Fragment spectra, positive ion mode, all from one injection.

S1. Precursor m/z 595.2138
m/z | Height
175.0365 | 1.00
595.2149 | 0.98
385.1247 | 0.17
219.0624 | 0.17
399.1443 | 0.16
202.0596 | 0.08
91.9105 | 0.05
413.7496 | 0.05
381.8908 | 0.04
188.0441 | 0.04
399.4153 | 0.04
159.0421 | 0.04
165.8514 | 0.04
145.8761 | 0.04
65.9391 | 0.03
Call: Likely formula C30H36O11 ([M+Na]+, ion C30H36NaO11+). Observed at 3.1 min.
Structure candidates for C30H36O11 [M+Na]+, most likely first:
COc1cc(C(O)C(CO)Oc2ccc(C(O)C(CO)Oc3ccc(C=CCO)cc3OC)cc2OC)ccc1O (in silico) 0.13
COc1cc(C(O)C(CO)Oc2c(OC)cc(C3Oc4c(O)cc(CCCO)cc4C3CO)cc2OC)ccc1O (in silico) 0.06
COc1cc(C(O)C(CO)Oc2ccc(C3OC(c4ccc(O)c(OC)c4)C(CO)C3CO)cc2OC)ccc1O 0.03
COc1ccc(C(O)C(CO)Oc2c(OC)cc(C3Oc4c(O)cc(CCCO)cc4C3CO)cc2OC)cc1O 0.03
something else 0.75
Fragment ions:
175.0365: C8H8NaO3+
219.0624: C10H12NaO4+
385.1247: C19H22NaO7+
399.1443: C22H23O7+
595.2149: C30H36NaO11+ precursor

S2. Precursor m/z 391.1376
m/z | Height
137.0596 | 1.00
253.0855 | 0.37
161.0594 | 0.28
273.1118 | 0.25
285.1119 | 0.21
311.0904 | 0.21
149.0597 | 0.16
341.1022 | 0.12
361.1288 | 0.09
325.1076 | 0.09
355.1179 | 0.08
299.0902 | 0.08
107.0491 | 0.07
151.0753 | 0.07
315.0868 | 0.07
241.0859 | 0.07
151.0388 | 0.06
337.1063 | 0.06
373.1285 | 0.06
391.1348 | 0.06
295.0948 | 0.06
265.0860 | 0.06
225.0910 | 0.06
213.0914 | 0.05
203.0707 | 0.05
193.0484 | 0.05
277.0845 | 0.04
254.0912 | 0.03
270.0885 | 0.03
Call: Likely formula C20H22O8 ([M+H]+, ion C20H23O8+). Observed at 3.0 min.
Structure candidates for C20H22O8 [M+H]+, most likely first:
COc1cc(C2Oc3c(OC)cc(C(=O)C(O)CO)cc3C2CO)ccc1O 0.14
something else 0.86
Fragment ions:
107.0491: C7H7O+
137.0596: C8H9O2+
149.0597: C9H9O2+
151.0388: C8H7O3+
151.0753: C9H11O2+
161.0594: C10H9O2+
193.0484: C10H9O4+
203.0707: C12H11O3+
213.0914: C14H13O2+
225.0910: C15H13O2+
241.0859: C15H13O3+
253.0855: C16H13O3+
265.0860: C17H13O3+
273.1118: C16H17O4+
285.1119: C17H17O4+
299.0902: C17H15O5+
311.0904: C18H15O5+
315.0868: C17H15O6+
325.1076: C19H17O5+
337.1063: C20H17O5+
341.1022: C19H17O6+
355.1179: C20H19O6+
361.1288: C19H21O7+
373.1285: C20H21O7+
391.1348: C20H23O8+ precursor

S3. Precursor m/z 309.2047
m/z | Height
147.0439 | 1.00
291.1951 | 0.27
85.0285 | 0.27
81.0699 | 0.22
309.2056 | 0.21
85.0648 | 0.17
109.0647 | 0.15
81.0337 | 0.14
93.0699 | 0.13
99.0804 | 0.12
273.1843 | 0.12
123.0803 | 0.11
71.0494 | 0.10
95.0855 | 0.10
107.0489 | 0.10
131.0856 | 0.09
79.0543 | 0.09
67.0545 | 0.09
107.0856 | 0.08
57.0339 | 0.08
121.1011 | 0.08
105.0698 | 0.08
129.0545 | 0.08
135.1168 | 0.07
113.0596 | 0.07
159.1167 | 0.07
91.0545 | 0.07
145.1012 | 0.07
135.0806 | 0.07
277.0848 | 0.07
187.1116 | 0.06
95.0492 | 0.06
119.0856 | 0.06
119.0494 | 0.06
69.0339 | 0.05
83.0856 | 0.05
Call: The ion is C18H29O4+. Observed at 3.1 min.
Fragment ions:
57.0339: C3H5O+
67.0545: C5H7+
69.0339: C4H5O+
71.0494: C4H7O+
79.0543: C6H7+
81.0337: C5H5O+
81.0699: C6H9+
83.0856: C6H11+
85.0285: C4H5O2+
85.0648: C5H9O+
91.0545: C7H7+
93.0699: C7H9+
95.0492: C6H7O+
95.0855: C7H11+
99.0804: C6H11O+
105.0698: C8H9+
107.0489: C7H7O+
107.0856: C8H11+
109.0647: C7H9O+
113.0596: C6H9O2+
119.0494: C8H7O+
119.0856: C9H11+
121.1011: C9H13+
123.0803: C8H11O+
129.0545: C6H9O3+
131.0856: C10H11+
135.0806: C9H11O+
135.1168: C10H15+
145.1012: C11H13+
147.0439: C9H7O2+
159.1167: C12H15+
273.1843: C18H25O2+
291.1951: C18H27O3+
309.2056: C18H29O4+ precursor

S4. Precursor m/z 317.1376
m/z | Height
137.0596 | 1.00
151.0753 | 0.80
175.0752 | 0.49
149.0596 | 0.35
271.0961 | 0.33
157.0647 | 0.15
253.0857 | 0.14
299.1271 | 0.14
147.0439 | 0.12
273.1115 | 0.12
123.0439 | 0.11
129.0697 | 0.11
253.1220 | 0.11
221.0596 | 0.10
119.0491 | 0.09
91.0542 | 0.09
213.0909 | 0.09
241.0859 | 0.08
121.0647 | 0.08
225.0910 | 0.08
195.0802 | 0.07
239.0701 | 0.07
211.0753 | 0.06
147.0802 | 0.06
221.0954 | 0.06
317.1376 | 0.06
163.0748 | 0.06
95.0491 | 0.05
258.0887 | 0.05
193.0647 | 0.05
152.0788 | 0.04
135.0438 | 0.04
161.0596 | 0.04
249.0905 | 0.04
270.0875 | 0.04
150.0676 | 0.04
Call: Likely formula C18H20O5 ([M+H]+, ion C18H21O5+). Observed at 3.0 min.
Fragment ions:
91.0542: C7H7+
95.0491: C6H7O+
119.0491: C8H7O+
121.0647: C8H9O+
123.0439: C7H7O2+
129.0697: C10H9+
135.0438: C8H7O2+
137.0596: C8H9O2+
147.0439: C9H7O2+
147.0802: C10H11O+
149.0596: C9H9O2+
151.0753: C9H11O2+
157.0647: C11H9O+
161.0596: C10H9O2+
163.0748: C10H11O2+
175.0752: C11H11O2+
195.0802: C14H11O+
211.0753: C14H11O2+
213.0909: C14H13O2+
221.0596: C15H9O2+
221.0954: C16H13O+
225.0910: C15H13O2+
239.0701: C15H11O3+
241.0859: C15H13O3+
253.0857: C16H13O3+
253.1220: C17H17O2+
271.0961: C16H15O4+
273.1115: C16H17O4+
299.1271: C18H19O4+
317.1376: C18H21O5+ precursor

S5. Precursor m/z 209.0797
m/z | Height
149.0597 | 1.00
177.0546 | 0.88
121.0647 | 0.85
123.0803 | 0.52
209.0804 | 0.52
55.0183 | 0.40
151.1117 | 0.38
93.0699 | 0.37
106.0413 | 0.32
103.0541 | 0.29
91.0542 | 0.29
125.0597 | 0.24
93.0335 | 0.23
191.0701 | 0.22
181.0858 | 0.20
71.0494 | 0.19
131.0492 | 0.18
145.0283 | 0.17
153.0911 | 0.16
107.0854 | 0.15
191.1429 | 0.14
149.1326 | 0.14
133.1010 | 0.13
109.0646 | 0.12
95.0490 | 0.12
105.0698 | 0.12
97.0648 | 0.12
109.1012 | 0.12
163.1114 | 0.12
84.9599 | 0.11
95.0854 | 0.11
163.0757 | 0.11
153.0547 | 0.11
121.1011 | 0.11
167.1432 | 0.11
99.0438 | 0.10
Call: The ion is C11H13O4+. Observed at 3.0 min.
Fragment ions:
55.0183: C3H3O+
71.0494: C4H7O+
91.0542: C7H7+
93.0335: C6H5O+
93.0699: C7H9+
95.0490: C6H7O+
95.0854: C7H11+
97.0648: C6H9O+
99.0438: C5H7O2+
103.0541: C8H7+
105.0698: C8H9+
106.0413: C7H6O+•
107.0854: C8H11+
109.0646: C7H9O+
109.1012: C8H13+
121.0647: C8H9O+
121.1011: C9H13+
123.0803: C8H11O+
125.0597: C7H9O2+
131.0492: C9H7O+
145.0283: C9H5O2+
149.0597: C9H9O2+
153.0547: C8H9O3+
153.0911: C9H13O2+
163.0757: C10H11O2+
177.0546: C10H9O3+
181.0858: C10H13O3+
191.0701: C11H11O3+
209.0804: C11H13O4+ precursor

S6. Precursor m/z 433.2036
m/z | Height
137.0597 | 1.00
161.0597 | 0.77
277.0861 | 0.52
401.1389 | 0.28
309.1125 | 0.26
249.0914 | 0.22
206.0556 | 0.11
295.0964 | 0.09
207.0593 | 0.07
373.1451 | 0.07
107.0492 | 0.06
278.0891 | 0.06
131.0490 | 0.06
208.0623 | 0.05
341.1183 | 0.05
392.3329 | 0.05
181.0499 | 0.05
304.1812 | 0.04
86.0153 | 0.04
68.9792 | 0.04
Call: Likely formula C18H34O10 ([M+Na]+, ion C18H34NaO10+). Class: Fatty Acyls. Another ion of the same compound would help confirm this. Observed at 3.1 min.
Fragment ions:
107.0492: C7H7O+
131.0490: C9H7O+
137.0597: C8H9O2+
161.0597: C10H9O2+
181.0499: C9H9O4+

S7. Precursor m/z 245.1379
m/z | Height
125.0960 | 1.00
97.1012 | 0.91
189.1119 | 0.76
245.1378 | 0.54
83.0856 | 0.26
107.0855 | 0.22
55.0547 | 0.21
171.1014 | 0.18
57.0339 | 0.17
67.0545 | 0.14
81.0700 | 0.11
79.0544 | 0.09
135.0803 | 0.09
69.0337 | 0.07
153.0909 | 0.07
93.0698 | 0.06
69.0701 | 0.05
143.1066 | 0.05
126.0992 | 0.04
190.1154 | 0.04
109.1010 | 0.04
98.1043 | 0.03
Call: Level 3: related to the [M+H]+ ion of Diethyl 2-methyl-3-oxosuccinate, CCOC(=O)C(=O)C(C)C(=O)OCC, with +C3H6 (+42.0470 Da). So [M+H]+ of C12H20O5. The formula is firmer than the structure. Observed at 3.0 min.
Fragment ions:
55.0547: C4H7+
57.0339: C3H5O+
67.0545: C5H7+
69.0337: C4H5O+
69.0701: C5H9+
79.0544: C6H7+
81.0700: C6H9+
83.0856: C6H11+
93.0698: C7H9+
97.1012: C7H13+
107.0855: C8H11+
109.1010: C8H13+
125.0960: C8H13O+
135.0803: C9H11O+
153.0909: C9H13O2+
171.1014: C9H15O3+
189.1119: C9H17O4+
245.1378: C12H21O5+ precursor

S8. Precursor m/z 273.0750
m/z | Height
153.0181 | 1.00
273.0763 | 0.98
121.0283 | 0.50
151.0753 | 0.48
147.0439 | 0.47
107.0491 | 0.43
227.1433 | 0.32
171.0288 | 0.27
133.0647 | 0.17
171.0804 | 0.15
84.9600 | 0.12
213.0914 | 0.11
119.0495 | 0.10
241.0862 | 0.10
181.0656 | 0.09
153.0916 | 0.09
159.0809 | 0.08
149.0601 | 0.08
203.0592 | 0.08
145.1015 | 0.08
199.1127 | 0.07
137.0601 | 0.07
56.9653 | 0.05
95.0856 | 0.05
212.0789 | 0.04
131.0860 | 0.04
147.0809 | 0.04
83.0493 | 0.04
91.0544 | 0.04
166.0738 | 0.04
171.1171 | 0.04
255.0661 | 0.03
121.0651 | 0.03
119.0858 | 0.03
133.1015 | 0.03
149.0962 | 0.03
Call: The ion is C15H13O5+. Observed at 3.2 min.
Fragment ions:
107.0491: C7H7O+
119.0495: C8H7O+
121.0283: C7H5O2+
133.0647: C9H9O+
137.0601: C8H9O2+
147.0439: C9H7O2+
149.0601: C9H9O2+
153.0181: C7H5O4+
159.0809: C11H11O+
171.0288: C7H7O5+
171.0804: C12H11O+
181.0656: C13H9O+
273.0763: C15H13O5+ precursor

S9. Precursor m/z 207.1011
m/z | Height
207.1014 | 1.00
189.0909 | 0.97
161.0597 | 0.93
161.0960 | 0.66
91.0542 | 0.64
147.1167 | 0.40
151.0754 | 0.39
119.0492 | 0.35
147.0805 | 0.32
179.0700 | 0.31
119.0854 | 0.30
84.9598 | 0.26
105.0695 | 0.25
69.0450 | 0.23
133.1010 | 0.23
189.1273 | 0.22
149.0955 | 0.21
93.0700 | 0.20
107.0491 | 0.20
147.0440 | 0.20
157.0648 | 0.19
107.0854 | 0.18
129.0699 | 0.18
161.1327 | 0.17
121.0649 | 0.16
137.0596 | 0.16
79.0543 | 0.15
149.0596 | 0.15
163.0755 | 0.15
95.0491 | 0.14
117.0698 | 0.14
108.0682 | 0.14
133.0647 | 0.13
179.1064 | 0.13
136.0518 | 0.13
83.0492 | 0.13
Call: The ion is C12H15O3+. Observed at 3.1 min.
Fragment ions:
79.0543: C6H7+
83.0492: C5H7O+
91.0542: C7H7+
93.0700: C7H9+
95.0491: C6H7O+
105.0695: C8H9+
107.0491: C7H7O+
107.0854: C8H11+
117.0698: C9H9+
119.0492: C8H7O+
119.0854: C9H11+
121.0649: C8H9O+
129.0699: C10H9+
133.0647: C9H9O+
133.1010: C10H13+
136.0518: C8H8O2+•
137.0596: C8H9O2+
147.0440: C9H7O2+
147.0805: C10H11O+
149.0596: C9H9O2+
149.0955: C10H13O+
151.0754: C9H11O2+
157.0648: C11H9O+
161.0597: C10H9O2+
161.0960: C11H13O+
163.0755: C10H11O2+
179.0700: C10H11O3+
179.1064: C11H15O2+
189.0909: C12H13O2+
207.1014: C12H15O3+ precursor

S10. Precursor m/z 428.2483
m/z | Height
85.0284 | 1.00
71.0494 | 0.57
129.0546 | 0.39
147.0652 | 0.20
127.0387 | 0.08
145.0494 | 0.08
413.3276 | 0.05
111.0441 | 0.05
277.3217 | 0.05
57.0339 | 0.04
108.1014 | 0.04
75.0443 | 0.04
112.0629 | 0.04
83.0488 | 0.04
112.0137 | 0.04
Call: Likely formula C18H34O10 ([M+NH4]+, ion C18H38NO10+). Class: Fatty Acyls. Observed at 3.1 min.
Structure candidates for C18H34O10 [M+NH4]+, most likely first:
CCCCCCOC1OC(COC2OC(C)C(O)C(O)C2O)C(O)C(O)C1O (in silico) 0.06
CCCCCCOC1OC(CO)C(O)C(O)C1OC1OC(C)C(O)C(O)C1O 0.04
something else 0.90
Fragment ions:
57.0339: C3H5O+
71.0494: C4H7O+
75.0443: C3H7O2+
85.0284: C4H5O2+
111.0441: C6H7O2+
127.0387: C6H7O3+
129.0546: C6H9O3+
145.0494: C6H9O4+
147.0652: C6H11O4+

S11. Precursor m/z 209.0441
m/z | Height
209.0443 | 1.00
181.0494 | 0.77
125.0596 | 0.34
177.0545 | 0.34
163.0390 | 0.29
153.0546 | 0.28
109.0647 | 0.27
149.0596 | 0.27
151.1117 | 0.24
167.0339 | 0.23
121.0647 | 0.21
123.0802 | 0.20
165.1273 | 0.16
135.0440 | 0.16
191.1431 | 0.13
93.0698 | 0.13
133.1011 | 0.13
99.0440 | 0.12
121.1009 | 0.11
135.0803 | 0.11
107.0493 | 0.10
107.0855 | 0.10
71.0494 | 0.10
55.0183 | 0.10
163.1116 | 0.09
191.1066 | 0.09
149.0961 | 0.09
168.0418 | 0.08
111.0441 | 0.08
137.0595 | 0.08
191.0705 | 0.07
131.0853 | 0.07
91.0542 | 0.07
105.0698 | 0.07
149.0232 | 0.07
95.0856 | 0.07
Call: The ion is C10H9O5+. Observed at 3.1 min.
Fragment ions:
55.0183: C3H3O+
91.0542: C7H7+
93.0698: C7H9+
107.0493: C7H7O+
109.0647: C7H9O+
111.0441: C6H7O2+
121.0647: C8H9O+
125.0596: C7H9O2+
135.0440: C8H7O2+
137.0595: C8H9O2+
149.0232: C8H5O3+
153.0546: C8H9O3+
163.0390: C9H7O3+
167.0339: C8H7O4+
168.0418: C8H8O4+•
181.0494: C9H9O4+
209.0443: C10H9O5+ precursor

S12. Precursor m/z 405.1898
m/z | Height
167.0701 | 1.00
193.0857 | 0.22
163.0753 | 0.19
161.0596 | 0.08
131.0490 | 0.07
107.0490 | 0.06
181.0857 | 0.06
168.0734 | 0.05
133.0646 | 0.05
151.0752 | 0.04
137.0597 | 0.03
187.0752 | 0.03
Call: The ion is C22H29O7+. Observed at 3.1 min.
Fragment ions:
107.0490: C7H7O+
131.0490: C9H7O+
133.0646: C9H9O+
161.0596: C10H9O2+
163.0753: C10H11O2+
167.0701: C9H11O3+
181.0857: C10H13O3+
193.0857: C11H13O3+

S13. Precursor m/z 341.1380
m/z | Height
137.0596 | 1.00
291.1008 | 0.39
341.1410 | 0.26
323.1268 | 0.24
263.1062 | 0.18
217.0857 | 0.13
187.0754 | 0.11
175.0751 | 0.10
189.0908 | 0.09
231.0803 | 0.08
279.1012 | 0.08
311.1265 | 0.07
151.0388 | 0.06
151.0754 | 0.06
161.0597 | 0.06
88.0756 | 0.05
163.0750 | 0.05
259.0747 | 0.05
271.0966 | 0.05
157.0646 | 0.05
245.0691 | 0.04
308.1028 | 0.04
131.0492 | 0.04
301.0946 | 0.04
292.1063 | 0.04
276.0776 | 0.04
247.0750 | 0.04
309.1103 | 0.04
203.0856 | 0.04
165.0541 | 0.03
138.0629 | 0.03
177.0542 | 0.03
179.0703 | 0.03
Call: The ion is C20H21O5+. Observed at 3.1 min.
Fragment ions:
131.0492: C9H7O+
137.0596: C8H9O2+
151.0388: C8H7O3+
151.0754: C9H11O2+
157.0646: C11H9O+
161.0597: C10H9O2+
163.0750: C10H11O2+
175.0751: C11H11O2+
187.0754: C12H11O2+
189.0908: C12H13O2+
217.0857: C13H13O3+
231.0803: C17H11O+
259.0747: C18H11O2+
263.1062: C18H15O2+
271.0966: C16H15O4+
279.1012: C18H15O3+
291.1008: C19H15O3+
311.1265: C19H19O4+
323.1268: C20H19O4+
341.1410: C20H21O5+ precursor

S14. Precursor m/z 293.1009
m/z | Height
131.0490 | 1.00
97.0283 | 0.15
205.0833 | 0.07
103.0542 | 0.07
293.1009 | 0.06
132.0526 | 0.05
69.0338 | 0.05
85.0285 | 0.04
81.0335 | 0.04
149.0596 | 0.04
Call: The ion is C15H17O6+. Class: Cinnamic acids and derivatives. Observed at 3.0 min.
Fragment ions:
69.0338: C4H5O+
85.0285: C4H5O2+
97.0283: C5H5O2+
103.0542: C8H7+
131.0490: C9H7O+
293.1009: C15H17O6+ precursor

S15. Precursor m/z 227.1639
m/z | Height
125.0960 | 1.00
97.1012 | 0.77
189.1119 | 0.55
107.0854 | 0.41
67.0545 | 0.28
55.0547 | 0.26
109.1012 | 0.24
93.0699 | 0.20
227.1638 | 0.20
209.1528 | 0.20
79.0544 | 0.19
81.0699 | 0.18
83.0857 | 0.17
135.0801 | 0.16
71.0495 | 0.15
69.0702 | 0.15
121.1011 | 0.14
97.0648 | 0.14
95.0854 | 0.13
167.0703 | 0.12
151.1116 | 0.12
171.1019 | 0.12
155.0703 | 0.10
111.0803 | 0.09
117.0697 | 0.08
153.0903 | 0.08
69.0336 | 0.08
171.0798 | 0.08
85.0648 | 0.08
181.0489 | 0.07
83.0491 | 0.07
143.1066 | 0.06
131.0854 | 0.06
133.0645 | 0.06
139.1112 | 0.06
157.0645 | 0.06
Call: The ion is C13H23O3+. Observed at 3.0 min.
Fragment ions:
55.0547: C4H7+
67.0545: C5H7+
69.0336: C4H5O+
69.0702: C5H9+
71.0495: C4H7O+
79.0544: C6H7+
81.0699: C6H9+
83.0491: C5H7O+
83.0857: C6H11+
85.0648: C5H9O+
93.0699: C7H9+
95.0854: C7H11+
97.0648: C6H9O+
97.1012: C7H13+
107.0854: C8H11+
109.1012: C8H13+
111.0803: C7H11O+
117.0697: C9H9+
121.1011: C9H13+
125.0960: C8H13O+
131.0854: C10H11+
139.1112: C9H15O+
143.1066: C8H15O2+
151.1116: C10H15O+
153.0903: C9H13O2+
155.0703: C8H11O3+
171.1019: C9H15O3+
209.1528: C13H21O2+
227.1638: C13H23O3+ precursor

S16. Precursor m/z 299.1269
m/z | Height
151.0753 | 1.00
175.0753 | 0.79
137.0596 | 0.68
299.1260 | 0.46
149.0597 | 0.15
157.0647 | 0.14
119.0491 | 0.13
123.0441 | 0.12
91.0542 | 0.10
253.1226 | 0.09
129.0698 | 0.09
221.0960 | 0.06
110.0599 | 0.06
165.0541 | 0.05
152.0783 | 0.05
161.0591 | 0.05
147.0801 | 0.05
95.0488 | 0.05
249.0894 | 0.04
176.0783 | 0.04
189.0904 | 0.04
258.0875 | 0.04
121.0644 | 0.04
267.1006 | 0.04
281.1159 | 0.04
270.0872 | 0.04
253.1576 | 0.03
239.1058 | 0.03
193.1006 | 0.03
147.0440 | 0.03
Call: The ion is C18H19O4+. Observed at 3.0 min.
Fragment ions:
91.0542: C7H7+
95.0488: C6H7O+
119.0491: C8H7O+
121.0644: C8H9O+
123.0441: C7H7O2+
129.0698: C10H9+
137.0596: C8H9O2+
147.0801: C10H11O+
149.0597: C9H9O2+
151.0753: C9H11O2+
157.0647: C11H9O+
161.0591: C10H9O2+
165.0541: C9H9O3+
175.0753: C11H11O2+
189.0904: C12H13O2+
221.0960: C16H13O+
253.1226: C17H17O2+
299.1260: C18H19O4+ precursor

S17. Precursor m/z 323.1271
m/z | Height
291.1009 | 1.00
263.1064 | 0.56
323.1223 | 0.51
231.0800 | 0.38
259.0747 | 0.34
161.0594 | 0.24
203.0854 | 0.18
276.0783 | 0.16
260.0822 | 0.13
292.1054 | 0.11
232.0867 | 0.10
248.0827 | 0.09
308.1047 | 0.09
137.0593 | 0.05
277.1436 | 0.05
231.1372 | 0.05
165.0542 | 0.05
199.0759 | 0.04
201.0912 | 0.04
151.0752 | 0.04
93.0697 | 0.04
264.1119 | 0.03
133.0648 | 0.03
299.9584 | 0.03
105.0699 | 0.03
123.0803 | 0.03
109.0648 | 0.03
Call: No confident match or formula. Observed at 3.1 min.

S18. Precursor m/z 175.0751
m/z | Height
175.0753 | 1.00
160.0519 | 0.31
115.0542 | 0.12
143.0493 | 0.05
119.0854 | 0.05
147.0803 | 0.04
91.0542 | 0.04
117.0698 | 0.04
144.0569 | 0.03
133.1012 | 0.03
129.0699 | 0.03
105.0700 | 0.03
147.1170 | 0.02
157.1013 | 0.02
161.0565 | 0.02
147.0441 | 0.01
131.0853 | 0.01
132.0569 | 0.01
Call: The ion is C11H11O2+. Observed at 3.1 min.
Fragment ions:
91.0542: C7H7+
105.0700: C8H9+
115.0542: C9H7+
117.0698: C9H9+
119.0854: C9H11+
129.0699: C10H9+
131.0853: C10H11+
143.0493: C10H7O+
144.0569: C10H8O+•
147.0441: C9H7O2+
147.0803: C10H11O+
160.0519: C10H8O2+•
175.0753: C11H11O2+ precursor

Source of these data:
Acquired on: Q Exactive
Study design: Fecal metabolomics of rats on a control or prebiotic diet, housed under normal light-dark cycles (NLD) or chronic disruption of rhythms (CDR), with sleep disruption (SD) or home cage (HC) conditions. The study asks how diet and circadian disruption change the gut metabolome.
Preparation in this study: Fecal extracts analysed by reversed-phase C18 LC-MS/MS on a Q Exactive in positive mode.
Run type: medium control
Study: ONR Primary - Rat - fecal
